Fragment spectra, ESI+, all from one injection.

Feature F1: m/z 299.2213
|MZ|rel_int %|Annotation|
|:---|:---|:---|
|43.018|20.3|C2H3O+|
|45.033|7.9|C2H5O+|
|57.070|42.7|C4H9+|
|64.974|20.0||
|71.084|40.5||
|81.070|34.0|C6H9+|
|85.099|3.5||
|109.064|21.6|C7H9O+ (C10H22O3 lost)|
|127.074|13.2|C7H11O2+ (C10H20O2 lost)|
|155.070|100.0|C8H11O3+ (C9H20O lost)|
ID: C17H31O4+; most likely C17H30O4 as [M+H]+. No structure assigned. Retention 825 s.
Structure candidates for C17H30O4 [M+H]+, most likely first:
2-(7-methyloctoxycarbonyl)cyclohexane-1-carboxylic acid, CC(C)CCCCCCOC(=O)C1CCCCC1C(=O)O (in silico) (0.07)
Mono-isononyl-cyclohexane-1,2-dicarboxylate, CCCCC(C)CCCOC(=O)C1CCCCC1C(=O)O (0.05)
other (0.88)

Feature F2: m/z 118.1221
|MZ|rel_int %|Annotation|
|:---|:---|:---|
|41.038|5.8||
|44.050|100.0|C2H6N+ (C4H10O lost)|
|45.033|24.7|C2H5O+ (C4H11N lost)|
|46.066|6.8|C2H8N+ (C4H8O lost)|
|58.065|60.7|C3H8N+ (C3H8O lost)|
|59.073|32.8||
|70.065|5.7|C4H8N+ (C2H8O lost)|
|72.081|77.4|C4H10N+ (C2H6O lost)|
|74.096|29.1|C4H12N+ (C2H4O lost)|
|78.047|5.9||
|90.092|3.6||
|91.052|3.6||
|100.112|33.4|C6H14N+ (H2O lost)|
|118.122|17.4|C6H16NO+ (precursor)|
ID: N,N-Diethylethanolamine, C6H15NO, [M+H]+, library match (level 2). SMILES CCN(CC)CCO. Class: Organic nitrogen compounds / Organonitrogen compounds. Retention 823 s.

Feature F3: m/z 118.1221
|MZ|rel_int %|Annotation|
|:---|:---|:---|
|44.050|100.0|C2H6N+ (C4H10O lost)|
|45.034|47.8|C2H5O+ (C4H11N lost)|
|46.066|9.4|C2H8N+ (C4H8O lost)|
|58.064|27.7|C3H8N+ (C3H8O lost)|
|59.073|40.2||
|72.081|29.2|C4H10N+ (C2H6O lost)|
|74.093|18.2||
|100.111|24.9|C6H14N+ (H2O lost)|
|118.123|22.5|C6H16NO+ (precursor)|
ID: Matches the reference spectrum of N,N-Diethylethanolamine. Formula C6H15NO, ion [M+H]+, structure CCN(CC)CCO. Stereochemistry is not determined. Compound class: Organonitrogen compounds. Retention 824 s.

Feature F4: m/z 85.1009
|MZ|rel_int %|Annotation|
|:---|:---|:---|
|41.039|100.0|C3H5+ (C3H8 lost)|
|41.065|4.4||
|42.035|50.6||
|42.062|3.3||
ID: The ion is C6H13+. Retention 817 s.

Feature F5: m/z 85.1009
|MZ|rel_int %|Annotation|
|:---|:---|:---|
|41.038|35.1|C3H5+ (C3H8 lost)|
|42.035|54.9||
|43.055|100.0|C3H7+ (C3H6 lost)|
|68.039|32.0||
ID: The ion is C6H13+. Retention 819 s.

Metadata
Organism or sample type: Homo sapiens
MS platform: 6545 Q-TOF LC/MS
Run details: a blank or control run
Data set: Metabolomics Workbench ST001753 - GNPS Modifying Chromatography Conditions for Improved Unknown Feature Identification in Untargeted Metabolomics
